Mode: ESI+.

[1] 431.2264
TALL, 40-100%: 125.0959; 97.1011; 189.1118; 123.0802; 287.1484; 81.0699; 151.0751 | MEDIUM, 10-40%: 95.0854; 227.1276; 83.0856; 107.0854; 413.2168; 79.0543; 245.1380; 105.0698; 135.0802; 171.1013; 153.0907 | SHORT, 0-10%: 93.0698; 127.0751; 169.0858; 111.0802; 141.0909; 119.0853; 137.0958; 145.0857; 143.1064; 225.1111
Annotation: The ion is C21H35O9+. Elutes at 3.7 min.
Assigned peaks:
- 79.0543: C6H7+
- 81.0699: C6H9+
- 83.0856: C6H11+
- 93.0698: C7H9+
- 95.0854: C7H11+
- 97.1011: C7H13+
- 105.0698: C8H9+
- 107.0854: C8H11+
- 111.0802: C7H11O+
- 119.0853: C9H11+
- 127.0751: C7H11O2+
- 137.0958: C9H13O+
- 141.0909: C8H13O2+
- 143.1064: C8H15O2+
- 145.0857: C7H13O3+
- 151.0751: C9H11O2+
- 153.0907: C9H13O2+
- 169.0858: C9H13O3+
- 171.1013: C9H15O3+
- 189.1118: C9H17O4+
- 225.1111: C12H17O4+
- 227.1276: C12H19O4+
- 245.1380: C12H21O5+
- 287.1484: C14H23O6+
- 413.2168: C21H33O8+ (H2O lost)

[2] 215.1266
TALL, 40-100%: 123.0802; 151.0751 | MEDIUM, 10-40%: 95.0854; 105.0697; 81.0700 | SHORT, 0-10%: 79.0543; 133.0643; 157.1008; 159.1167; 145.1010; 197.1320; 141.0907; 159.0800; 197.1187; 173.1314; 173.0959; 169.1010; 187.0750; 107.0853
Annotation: The ion is C11H19O4+. Possibly formed in the source. Elutes at 3.8 min.
Assigned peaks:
- 79.0543: C6H7+
- 81.0700: C6H9+
- 95.0854: C7H11+
- 105.0697: C8H9+
- 133.0643: C9H9O+ (C2H10O3 lost)
- 141.0907: C8H13O2+ (C3H6O2 lost)
- 151.0751: C9H11O2+ (C2H8O2 lost)

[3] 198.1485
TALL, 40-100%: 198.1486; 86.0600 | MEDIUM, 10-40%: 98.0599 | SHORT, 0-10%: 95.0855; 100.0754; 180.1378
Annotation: The ion is C11H20NO2+. Likely class: Pyrrolidines. Elutes at 3.7 min.
Assigned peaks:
- 86.0600: C4H8NO+
- 95.0855: C7H11+
- 98.0599: C5H8NO+
- 100.0754: C5H10NO+ (C6H10O lost)
- 198.1486: C11H20NO2+ (precursor)

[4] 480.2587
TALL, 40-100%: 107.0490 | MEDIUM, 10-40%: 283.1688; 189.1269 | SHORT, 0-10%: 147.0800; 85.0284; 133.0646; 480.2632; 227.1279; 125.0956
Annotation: C25H34O8, seen as [M+NH4]+. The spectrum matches 2-[1,7-bis(4-hydroxyphenyl)heptan-3-yloxy]-6-(hydroxymethyl)oxane-3,4,5-triol, OCC1OC(OC(CCCCc2ccc(O)cc2)CCc2ccc(O)cc2)C(O)C(O)C1O (MSI level 2). Isomers are not excluded. Belongs to Phenylpropanoids and polyketides > Diarylheptanoids. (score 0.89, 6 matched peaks). Elutes at 3.7 min.
Assigned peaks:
- 85.0284: C4H5O2+
- 107.0490: C7H7O+
- 133.0646: C9H9O+
- 147.0800: C10H11O+
- 189.1269: C13H17O+
- 283.1688: C19H23O2+
- 480.2632: C25H38NO8+ (precursor)

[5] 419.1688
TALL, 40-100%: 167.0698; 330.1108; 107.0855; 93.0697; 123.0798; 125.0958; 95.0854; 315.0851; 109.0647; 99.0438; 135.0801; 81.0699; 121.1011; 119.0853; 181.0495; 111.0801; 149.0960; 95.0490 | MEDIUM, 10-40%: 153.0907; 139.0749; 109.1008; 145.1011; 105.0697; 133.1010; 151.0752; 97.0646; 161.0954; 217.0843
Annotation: syringaresinol, COc1cc(C2OCC3C(c4cc(OC)c(O)c(OC)c4)OCC23)cc(OC)c1O or a close isomer (C22H26O8, [M+H]+). Elutes at 3.7 min.
Chance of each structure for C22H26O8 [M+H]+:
- syringaresinol, COc1cc(C2OCC3C(c4cc(OC)c(O)c(OC)c4)OCC23)cc(OC)c1O (0.49)
- not listed (0.51)
Assigned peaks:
- 81.0699: C6H9+
- 93.0697: C7H9+
- 95.0490: C6H7O+
- 95.0854: C7H11+
- 97.0646: C6H9O+
- 99.0438: C5H7O2+
- 105.0697: C8H9+
- 107.0855: C8H11+
- 109.0647: C7H9O+
- 109.1008: C8H13+
- 111.0801: C7H11O+
- 119.0853: C9H11+
- 133.1010: C10H13+
- 139.0749: C8H11O2+
- 145.1011: C11H13+
- 149.0960: C10H13O+
- 151.0752: C9H11O2+
- 153.0907: C9H13O2+
- 161.0954: C11H13O+
- 167.0698: C9H11O3+
- 181.0495: C9H9O4+
- 315.0851: C17H15O6+

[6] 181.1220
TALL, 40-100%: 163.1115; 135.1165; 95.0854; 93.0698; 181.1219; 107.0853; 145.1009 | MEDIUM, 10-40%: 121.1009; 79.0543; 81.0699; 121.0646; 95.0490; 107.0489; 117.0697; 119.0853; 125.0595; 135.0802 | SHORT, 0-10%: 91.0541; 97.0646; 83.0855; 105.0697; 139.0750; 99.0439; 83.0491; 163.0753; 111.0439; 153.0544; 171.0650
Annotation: Formula C11H16O2, ion [M+H]+. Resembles Dihydroactinidiolide (CC1(C)CCCC2(C)OC(=O)C=C12) but not peak for peak; possibly an isomer. (Organoheterocyclic compounds / Benzofurans). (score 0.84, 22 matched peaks). Elutes at 3.7 min.
Assigned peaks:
- 79.0543: C6H7+
- 81.0699: C6H9+
- 83.0855: C6H11+ (C5H6O2 lost)
- 91.0541: C7H7+ (C4H10O2 lost)
- 93.0698: C7H9+ (C4H8O2 lost)
- 95.0854: C7H11+ (C4H6O2 lost)
- 97.0646: C6H9O+ (C5H8O lost)
- 105.0697: C8H9+ (C3H8O2 lost)
- 107.0489: C7H7O+ (C4H10O lost)
- 107.0853: C8H11+ (C3H6O2 lost)
- 111.0439: C6H7O2+ (C5H10 lost)
- 119.0853: C9H11+ (C2H6O2 lost)
- 121.0646: C8H9O+ (C3H8O lost)
- 125.0595: C7H9O2+ (C4H8 lost)
- 135.1165: C10H15+ (CH2O2 lost)
- 139.0750: C8H11O2+ (C3H6 lost)
- 145.1009: C11H13+ (2 H2O lost)
- 163.1115: C11H15O+ (H2O lost)
- 181.1219: C11H17O2+ (precursor)

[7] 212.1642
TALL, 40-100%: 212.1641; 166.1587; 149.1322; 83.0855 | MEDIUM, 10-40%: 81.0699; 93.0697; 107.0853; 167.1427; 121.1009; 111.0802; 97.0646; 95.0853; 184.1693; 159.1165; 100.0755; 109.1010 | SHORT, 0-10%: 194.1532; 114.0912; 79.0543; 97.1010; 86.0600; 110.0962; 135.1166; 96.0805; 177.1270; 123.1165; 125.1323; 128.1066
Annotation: The ion is C12H22NO2+. Elutes at 3.7 min.
Assigned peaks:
- 79.0543: C6H7+
- 81.0699: C6H9+
- 83.0855: C6H11+
- 86.0600: C4H8NO+
- 93.0697: C7H9+
- 95.0853: C7H11+
- 96.0805: C6H10N+
- 97.0646: C6H9O+
- 97.1010: C7H13+
- 100.0755: C5H10NO+
- 107.0853: C8H11+
- 109.1010: C8H13+
- 110.0962: C7H12N+
- 111.0802: C7H11O+
- 114.0912: C6H12NO+ (C6H10O lost)
- 123.1165: C9H15+ (C3H7NO2 lost)
- 125.1323: C9H17+ (C3H5NO2 lost)
- 128.1066: C7H14NO+ (C5H8O lost)
- 135.1166: C10H15+ (C2H7NO2 lost)
- 149.1322: C11H17+ (CH5NO2 lost)
- 159.1165: C12H15+ (2 H2O + NH3 lost)
- 166.1587: C11H20N+ (CH2O2 lost)
- 167.1427: C11H19O+ (CH3NO lost)
- 177.1270: C12H17O+ (H2O + NH3 lost)
- 184.1693: C11H22NO+ (CO lost)
- 194.1532: C12H20NO+ (H2O lost)
- 212.1641: C12H22NO2+ (precursor)

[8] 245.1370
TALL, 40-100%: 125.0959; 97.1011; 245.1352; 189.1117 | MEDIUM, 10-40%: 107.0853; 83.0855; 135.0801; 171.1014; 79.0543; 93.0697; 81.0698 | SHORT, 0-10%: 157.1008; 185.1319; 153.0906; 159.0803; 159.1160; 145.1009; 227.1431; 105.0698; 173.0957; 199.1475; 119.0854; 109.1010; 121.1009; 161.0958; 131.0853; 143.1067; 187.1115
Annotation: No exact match. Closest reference: Diethyl 2-methyl-3-oxosuccinate, CCOC(=O)C(=O)C(C)C(=O)OCC ([M+H]+ 203.0914), shifted by +42.0470 (+C3H6). (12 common, 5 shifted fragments) Ion C12H21O5+, neutral C12H20O5. Treat the relationship as a lead only. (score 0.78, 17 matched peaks). Elutes at 3.7 min.
Assigned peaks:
- 79.0543: C6H7+
- 81.0698: C6H9+
- 83.0855: C6H11+
- 93.0697: C7H9+
- 97.1011: C7H13+
- 107.0853: C8H11+
- 109.1010: C8H13+
- 153.0906: C9H13O2+ (C3H8O3 lost)
- 161.0958: C11H13O+ (CH8O4 lost)
- 171.1014: C9H15O3+ (C3H6O2 lost)
- 189.1117: C9H17O4+ (C3H4O lost)
- 245.1352: C12H21O5+ (precursor)

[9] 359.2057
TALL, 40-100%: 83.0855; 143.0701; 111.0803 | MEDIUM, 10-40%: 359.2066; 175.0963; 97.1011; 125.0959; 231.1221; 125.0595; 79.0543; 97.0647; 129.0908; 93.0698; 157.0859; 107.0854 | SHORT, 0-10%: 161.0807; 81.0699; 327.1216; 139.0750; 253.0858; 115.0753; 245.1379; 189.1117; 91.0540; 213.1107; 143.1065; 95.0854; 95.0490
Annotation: The ion is C18H31O7+. Elutes at 3.7 min.
Assigned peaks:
- 79.0543: C6H7+
- 81.0699: C6H9+
- 83.0855: C6H11+
- 91.0540: C7H7+
- 93.0698: C7H9+
- 97.0647: C6H9O+
- 97.1011: C7H13+
- 107.0854: C8H11+
- 111.0803: C7H11O+
- 115.0753: C6H11O2+
- 125.0595: C7H9O2+
- 129.0908: C7H13O2+
- 139.0750: C8H11O2+
- 143.0701: C7H11O3+
- 157.0859: C8H13O3+
- 161.0807: C7H13O4+
- 175.0963: C8H15O4+
- 189.1117: C9H17O4+
- 231.1221: C11H19O5+
- 245.1379: C12H21O5+
- 359.2066: C18H31O7+ (precursor)

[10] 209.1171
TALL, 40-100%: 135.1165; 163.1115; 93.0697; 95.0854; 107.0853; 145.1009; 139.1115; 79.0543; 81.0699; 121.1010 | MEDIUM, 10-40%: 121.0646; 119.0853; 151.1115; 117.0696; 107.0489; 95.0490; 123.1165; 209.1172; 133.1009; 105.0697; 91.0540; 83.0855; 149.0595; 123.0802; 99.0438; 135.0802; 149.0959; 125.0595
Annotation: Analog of Dihydroactinidiolide (CC1(C)CCCC2(C)OC(=O)C=C12); mass difference +27.9949, +CO. 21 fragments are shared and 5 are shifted. That gives C12H16O3 ([M+H]+). The link is tentative. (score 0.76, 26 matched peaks). Elutes at 3.7 min.
Assigned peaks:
- 79.0543: C6H7+
- 81.0699: C6H9+
- 91.0540: C7H7+
- 93.0697: C7H9+
- 95.0490: C6H7O+
- 95.0854: C7H11+
- 105.0697: C8H9+
- 107.0489: C7H7O+
- 107.0853: C8H11+
- 117.0696: C9H9+ (C3H8O3 lost)
- 119.0853: C9H11+ (C3H6O3 lost)
- 121.0646: C8H9O+ (C4H8O2 lost)
- 125.0595: C7H9O2+ (C5H8O lost)
- 135.1165: C10H15+ (C2H2O3 lost)
- 145.1009: C11H13+ (CH2O2 + H2O lost)
- 149.0595: C9H9O2+ (C3H8O lost)
- 149.0959: C10H13O+ (C2H4O2 lost)
- 163.1115: C11H15O+ (CH2O2 lost)
- 209.1172: C12H17O3+ (precursor)

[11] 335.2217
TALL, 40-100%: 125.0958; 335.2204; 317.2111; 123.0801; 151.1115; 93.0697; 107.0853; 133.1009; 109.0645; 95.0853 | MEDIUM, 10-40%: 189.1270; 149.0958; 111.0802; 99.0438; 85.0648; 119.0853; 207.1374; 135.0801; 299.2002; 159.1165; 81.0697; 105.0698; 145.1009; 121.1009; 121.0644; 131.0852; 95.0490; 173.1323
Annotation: The ion is C20H31O4+. Elutes at 3.8 min.
Assigned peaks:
- 81.0697: C6H9+
- 85.0648: C5H9O+
- 93.0697: C7H9+
- 95.0490: C6H7O+
- 95.0853: C7H11+
- 99.0438: C5H7O2+
- 105.0698: C8H9+
- 107.0853: C8H11+
- 109.0645: C7H9O+
- 111.0802: C7H11O+
- 119.0853: C9H11+
- 121.0644: C8H9O+
- 131.0852: C10H11+
- 133.1009: C10H13+
- 145.1009: C11H13+
- 149.0958: C10H13O+
- 151.1115: C10H15O+
- 159.1165: C12H15+
- 173.1323: C13H17+
- 189.1270: C13H17O+
- 207.1374: C13H19O2+
- 299.2002: C20H27O2+ (2 H2O lost)
- 317.2111: C20H29O3+ (H2O lost)
- 335.2204: C20H31O4+ (precursor)

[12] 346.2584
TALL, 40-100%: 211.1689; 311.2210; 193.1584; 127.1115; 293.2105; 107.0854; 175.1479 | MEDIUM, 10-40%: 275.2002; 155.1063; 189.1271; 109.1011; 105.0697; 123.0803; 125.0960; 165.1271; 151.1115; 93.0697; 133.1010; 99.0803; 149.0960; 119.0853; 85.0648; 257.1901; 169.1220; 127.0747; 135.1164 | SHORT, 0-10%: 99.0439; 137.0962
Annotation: Ion C18H36NO5+, likely [M+NH4]+ of C18H32O5; structure open. Elutes at 3.8 min.
Assigned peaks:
- 85.0648: C5H9O+
- 93.0697: C7H9+
- 99.0439: C5H7O2+
- 99.0803: C6H11O+
- 105.0697: C8H9+
- 107.0854: C8H11+
- 109.1011: C8H13+
- 119.0853: C9H11+
- 127.0747: C7H11O2+
- 127.1115: C8H15O+
- 133.1010: C10H13+
- 135.1164: C10H15+
- 137.0962: C9H13O+
- 149.0960: C10H13O+
- 151.1115: C10H15O+
- 155.1063: C9H15O2+
- 165.1271: C11H17O+
- 169.1220: C10H17O2+
- 175.1479: C13H19+
- 189.1271: C13H17O+
- 211.1689: C13H23O2+
- 257.1901: C18H25O+ (H11NO4 lost)
- 275.2002: C18H27O2+ (H9NO3 lost)
- 293.2105: C18H29O3+ (2 H2O + NH3 lost)
- 311.2210: C18H31O4+ (H2O + NH3 lost)

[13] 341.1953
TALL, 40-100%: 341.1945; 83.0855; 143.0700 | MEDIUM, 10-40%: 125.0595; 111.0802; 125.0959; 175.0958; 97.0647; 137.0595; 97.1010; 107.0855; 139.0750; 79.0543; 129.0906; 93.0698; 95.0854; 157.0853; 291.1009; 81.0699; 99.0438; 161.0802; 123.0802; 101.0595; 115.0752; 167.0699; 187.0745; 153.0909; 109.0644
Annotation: The ion is C18H29O6+. Elutes at 3.7 min.
Assigned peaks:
- 79.0543: C6H7+
- 81.0699: C6H9+
- 83.0855: C6H11+
- 93.0698: C7H9+
- 95.0854: C7H11+
- 97.0647: C6H9O+
- 97.1010: C7H13+
- 99.0438: C5H7O2+
- 101.0595: C5H9O2+
- 107.0855: C8H11+
- 109.0644: C7H9O+
- 111.0802: C7H11O+
- 115.0752: C6H11O2+
- 125.0595: C7H9O2+
- 129.0906: C7H13O2+
- 137.0595: C8H9O2+
- 139.0750: C8H11O2+
- 143.0700: C7H11O3+
- 153.0909: C9H13O2+
- 157.0853: C8H13O3+
- 161.0802: C7H13O4+
- 167.0699: C9H11O3+
- 175.0958: C8H15O4+
- 187.0745: C12H11O2+
- 341.1945: C18H29O6+ (precursor)

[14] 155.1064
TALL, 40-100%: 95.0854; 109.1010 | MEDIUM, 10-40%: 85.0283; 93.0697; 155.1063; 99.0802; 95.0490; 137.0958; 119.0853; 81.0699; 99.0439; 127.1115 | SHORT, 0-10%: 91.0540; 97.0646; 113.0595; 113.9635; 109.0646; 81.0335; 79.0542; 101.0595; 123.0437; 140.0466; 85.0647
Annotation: The ion is C9H15O2+. Possibly formed in the source. Elutes at 3.8 min.
Assigned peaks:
- 81.0335: C5H5O+ (C4H10O lost)
- 81.0699: C6H9+ (C3H6O2 lost)
- 85.0283: C4H5O2+ (C5H10 lost)
- 91.0540: C7H7+ (C2H8O2 lost)
- 93.0697: C7H9+ (C2H6O2 lost)
- 95.0490: C6H7O+ (C3H8O lost)
- 95.0854: C7H11+ (C2H4O2 lost)
- 97.0646: C6H9O+ (C3H6O lost)
- 99.0439: C5H7O2+ (C4H8 lost)
- 99.0802: C6H11O+ (C3H4O lost)
- 109.0646: C7H9O+ (C2H6O lost)
- 109.1010: C8H13+ (CH2O2 lost)
- 113.0595: C6H9O2+ (C3H6 lost)
- 119.0853: C9H11+ (2 H2O lost)
- 127.1115: C8H15O+ (CO lost)
- 137.0958: C9H13O+ (H2O lost)
- 155.1063: C9H15O2+ (precursor)

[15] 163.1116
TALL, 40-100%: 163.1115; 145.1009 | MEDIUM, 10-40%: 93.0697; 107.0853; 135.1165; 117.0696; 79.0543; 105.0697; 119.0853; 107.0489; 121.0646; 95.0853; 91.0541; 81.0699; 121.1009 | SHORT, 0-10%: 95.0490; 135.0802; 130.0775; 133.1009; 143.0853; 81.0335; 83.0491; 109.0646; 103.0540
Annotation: The ion is C11H15O+. Elutes at 3.7 min.
Assigned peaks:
- 79.0543: C6H7+ (C5H8O lost)
- 81.0335: C5H5O+ (C6H10 lost)
- 81.0699: C6H9+ (C5H6O lost)
- 83.0491: C5H7O+ (C6H8 lost)
- 91.0541: C7H7+ (C4H8O lost)
- 93.0697: C7H9+ (C4H6O lost)
- 95.0490: C6H7O+ (C5H8 lost)
- 95.0853: C7H11+ (C4H4O lost)
- 103.0540: C8H7+ (C3H8O lost)
- 105.0697: C8H9+ (C3H6O lost)
- 107.0489: C7H7O+ (C4H8 lost)
- 107.0853: C8H11+ (C3H4O lost)
- 109.0646: C7H9O+ (C4H6 lost)
- 117.0696: C9H9+ (C2H6O lost)
- 119.0853: C9H11+ (C2H4O lost)
- 121.0646: C8H9O+ (C3H6 lost)
- 130.0775: C10H10+•
- 133.1009: C10H13+ (CH2O lost)
- 135.1165: C10H15+ (CO lost)
- 145.1009: C11H13+ (H2O lost)
- 163.1115: C11H15O+ (precursor)

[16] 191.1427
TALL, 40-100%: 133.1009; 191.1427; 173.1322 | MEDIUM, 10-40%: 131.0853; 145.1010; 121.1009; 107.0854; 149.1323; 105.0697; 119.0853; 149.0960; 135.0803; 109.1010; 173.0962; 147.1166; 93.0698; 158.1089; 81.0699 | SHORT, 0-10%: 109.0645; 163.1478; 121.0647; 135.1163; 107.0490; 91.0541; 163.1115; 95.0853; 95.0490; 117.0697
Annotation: The ion is C13H19O+. Elutes at 3.6 min.
Assigned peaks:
- 81.0699: C6H9+
- 91.0541: C7H7+
- 93.0698: C7H9+ (C6H10O lost)
- 95.0490: C6H7O+ (C7H12 lost)
- 95.0853: C7H11+ (C6H8O lost)
- 105.0697: C8H9+ (C5H10O lost)
- 107.0490: C7H7O+ (C6H12 lost)
- 107.0854: C8H11+ (C5H8O lost)
- 109.0645: C7H9O+ (C6H10 lost)
- 109.1010: C8H13+ (C5H6O lost)
- 117.0697: C9H9+ (C4H10O lost)
- 119.0853: C9H11+ (C4H8O lost)
- 121.0647: C8H9O+ (C5H10 lost)
- 131.0853: C10H11+ (C3H8O lost)
- 133.1009: C10H13+ (C3H6O lost)
- 135.1163: C10H15+ (C3H4O lost)
- 145.1010: C11H13+ (C2H6O lost)
- 147.1166: C11H15+ (C2H4O lost)
- 149.0960: C10H13O+ (C3H6 lost)
- 149.1323: C11H17+ (C2H2O lost)
- 158.1089: C12H14+•
- 163.1115: C11H15O+ (C2H4 lost)
- 163.1478: C12H19+ (CO lost)
- 173.1322: C13H17+ (H2O lost)
- 191.1427: C13H19O+ (precursor)

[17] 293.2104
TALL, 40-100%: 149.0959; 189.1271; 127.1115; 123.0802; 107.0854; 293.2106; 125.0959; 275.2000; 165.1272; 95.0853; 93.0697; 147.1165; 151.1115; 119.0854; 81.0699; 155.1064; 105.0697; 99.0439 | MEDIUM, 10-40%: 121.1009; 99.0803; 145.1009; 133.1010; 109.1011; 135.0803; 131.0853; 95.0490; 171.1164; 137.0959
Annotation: The ion is C18H29O3+. Possibly formed in the source. Elutes at 3.7 min.
Assigned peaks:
- 81.0699: C6H9+
- 93.0697: C7H9+
- 95.0490: C6H7O+
- 95.0853: C7H11+
- 99.0439: C5H7O2+
- 99.0803: C6H11O+
- 105.0697: C8H9+
- 107.0854: C8H11+
- 109.1011: C8H13+
- 119.0854: C9H11+
- 127.1115: C8H15O+
- 131.0853: C10H11+
- 133.1010: C10H13+
- 137.0959: C9H13O+
- 145.1009: C11H13+
- 147.1165: C11H15+
- 149.0959: C10H13O+
- 151.1115: C10H15O+
- 155.1064: C9H15O2+
- 165.1272: C11H17O+
- 189.1271: C13H17O+
- 275.2000: C18H27O2+ (H2O lost)
- 293.2106: C18H29O3+ (precursor)

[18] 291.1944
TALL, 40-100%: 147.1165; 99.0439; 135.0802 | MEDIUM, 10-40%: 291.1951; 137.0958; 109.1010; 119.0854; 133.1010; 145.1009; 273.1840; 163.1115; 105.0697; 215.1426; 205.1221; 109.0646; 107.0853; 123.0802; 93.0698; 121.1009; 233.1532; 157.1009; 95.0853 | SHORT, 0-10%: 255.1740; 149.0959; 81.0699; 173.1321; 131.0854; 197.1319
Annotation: Ion C18H27O3+, likely [M+H]+ of C18H26O3; structure open. Elutes at 3.6 min.
Assigned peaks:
- 81.0699: C6H9+
- 93.0698: C7H9+
- 95.0853: C7H11+
- 99.0439: C5H7O2+
- 105.0697: C8H9+
- 107.0853: C8H11+
- 109.0646: C7H9O+
- 109.1010: C8H13+
- 119.0854: C9H11+
- 131.0854: C10H11+
- 133.1010: C10H13+
- 137.0958: C9H13O+
- 145.1009: C11H13+
- 147.1165: C11H15+
- 149.0959: C10H13O+
- 157.1009: C12H13+
- 163.1115: C11H15O+
- 173.1321: C13H17+
- 197.1319: C15H17+ (C3H10O3 lost)
- 205.1221: C13H17O2+ (C5H10O lost)
- 215.1426: C15H19O+ (C3H8O2 lost)
- 233.1532: C15H21O2+ (C3H6O lost)
- 255.1740: C18H23O+ (2 H2O lost)
- 273.1840: C18H25O2+ (H2O lost)
- 291.1951: C18H27O3+ (precursor)

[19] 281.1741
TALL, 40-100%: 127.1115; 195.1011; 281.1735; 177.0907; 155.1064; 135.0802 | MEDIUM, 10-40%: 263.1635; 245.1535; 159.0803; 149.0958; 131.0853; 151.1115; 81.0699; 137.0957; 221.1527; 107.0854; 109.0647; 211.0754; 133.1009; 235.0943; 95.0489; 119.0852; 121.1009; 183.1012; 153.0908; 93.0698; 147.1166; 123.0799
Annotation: The ion is C16H25O4+. Elutes at 3.8 min.
Assigned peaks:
- 81.0699: C6H9+
- 93.0698: C7H9+
- 95.0489: C6H7O+
- 107.0854: C8H11+
- 109.0647: C7H9O+
- 119.0852: C9H11+
- 127.1115: C8H15O+
- 131.0853: C10H11+
- 133.1009: C10H13+
- 137.0957: C9H13O+
- 147.1166: C11H15+
- 149.0958: C10H13O+
- 151.1115: C10H15O+
- 153.0908: C9H13O2+
- 155.1064: C9H15O2+
- 177.0907: C11H13O2+
- 183.1012: C10H15O3+ (C6H10O lost)
- 195.1011: C11H15O3+ (C5H10O lost)
- 221.1527: C14H21O2+ (C2H4O2 lost)
- 245.1535: C16H21O2+ (2 H2O lost)
- 263.1635: C16H23O3+ (H2O lost)
- 281.1735: C16H25O4+ (precursor)

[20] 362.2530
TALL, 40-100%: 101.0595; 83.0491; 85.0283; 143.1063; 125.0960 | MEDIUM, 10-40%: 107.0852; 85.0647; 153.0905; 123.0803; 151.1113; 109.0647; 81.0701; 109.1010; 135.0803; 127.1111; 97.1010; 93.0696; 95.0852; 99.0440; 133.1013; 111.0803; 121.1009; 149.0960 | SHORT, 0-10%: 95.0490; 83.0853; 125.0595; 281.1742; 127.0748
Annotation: Ion C18H36NO6+, likely [M+NH4]+ of C18H32O6; structure open. Elutes at 3.7 min.
Assigned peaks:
- 81.0701: C6H9+
- 83.0491: C5H7O+
- 83.0853: C6H11+
- 85.0283: C4H5O2+
- 85.0647: C5H9O+
- 93.0696: C7H9+
- 95.0490: C6H7O+
- 95.0852: C7H11+
- 97.1010: C7H13+
- 99.0440: C5H7O2+
- 101.0595: C5H9O2+
- 107.0852: C8H11+
- 109.0647: C7H9O+
- 109.1010: C8H13+
- 111.0803: C7H11O+
- 125.0595: C7H9O2+
- 127.0748: C7H11O2+
- 127.1111: C8H15O+
- 133.1013: C10H13+
- 143.1063: C8H15O2+
- 149.0960: C10H13O+
- 151.1113: C10H15O+
- 153.0905: C9H13O2+
- 281.1742: C16H25O4+ (C2H11NO2 lost)

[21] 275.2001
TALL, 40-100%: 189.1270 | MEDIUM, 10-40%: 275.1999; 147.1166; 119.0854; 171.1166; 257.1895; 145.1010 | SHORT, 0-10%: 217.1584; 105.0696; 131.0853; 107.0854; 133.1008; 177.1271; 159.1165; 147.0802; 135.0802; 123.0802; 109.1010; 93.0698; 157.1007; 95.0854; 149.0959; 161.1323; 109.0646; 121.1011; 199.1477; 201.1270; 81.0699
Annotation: The ion is C18H27O2+. Possibly formed in the source. Elutes at 3.7 min.
Assigned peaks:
- 81.0699: C6H9+
- 93.0698: C7H9+
- 95.0854: C7H11+
- 105.0696: C8H9+
- 107.0854: C8H11+
- 109.0646: C7H9O+
- 109.1010: C8H13+
- 119.0854: C9H11+
- 131.0853: C10H11+
- 133.1008: C10H13+
- 145.1010: C11H13+
- 147.0802: C10H11O+
- 147.1166: C11H15+
- 149.0959: C10H13O+
- 157.1007: C12H13+
- 159.1165: C12H15+
- 161.1323: C12H17+
- 171.1166: C13H15+
- 177.1271: C12H17O+ (C6H10O lost)
- 189.1270: C13H17O+ (C5H10O lost)
- 199.1477: C15H19+ (C3H8O2 lost)
- 201.1270: C14H17O+ (C4H10O lost)
- 217.1584: C15H21O+ (C3H6O lost)
- 257.1895: C18H25O+ (H2O lost)
- 275.1999: C18H27O2+ (precursor)

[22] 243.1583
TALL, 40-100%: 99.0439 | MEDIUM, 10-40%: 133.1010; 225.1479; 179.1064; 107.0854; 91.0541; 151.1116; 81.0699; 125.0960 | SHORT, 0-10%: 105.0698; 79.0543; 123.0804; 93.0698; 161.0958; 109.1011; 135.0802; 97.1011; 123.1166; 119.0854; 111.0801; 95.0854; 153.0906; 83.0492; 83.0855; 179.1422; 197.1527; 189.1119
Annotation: Ion C13H23O4+, likely [M+H]+ of C13H22O4; structure open. Elutes at 3.6 min.
Assigned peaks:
- 79.0543: C6H7+
- 81.0699: C6H9+
- 83.0492: C5H7O+
- 83.0855: C6H11+
- 91.0541: C7H7+
- 93.0698: C7H9+
- 95.0854: C7H11+
- 97.1011: C7H13+
- 99.0439: C5H7O2+
- 105.0698: C8H9+
- 107.0854: C8H11+
- 109.1011: C8H13+
- 111.0801: C7H11O+
- 119.0854: C9H11+
- 123.1166: C9H15+
- 133.1010: C10H13+
- 151.1116: C10H15O+ (C3H8O3 lost)
- 153.0906: C9H13O2+ (C4H10O2 lost)
- 161.0958: C11H13O+ (C2H10O3 lost)
- 179.1064: C11H15O2+ (C2H8O2 lost)
- 225.1479: C13H21O3+ (H2O lost)

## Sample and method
Organism listed for the study: Homo sapiens
Acquired on: Q Exactive
Study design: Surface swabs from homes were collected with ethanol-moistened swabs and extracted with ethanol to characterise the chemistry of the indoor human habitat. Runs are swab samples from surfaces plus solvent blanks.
Material: surface swab
Setting: house
Extract: ethanol
Data set: Homechem LCMS data
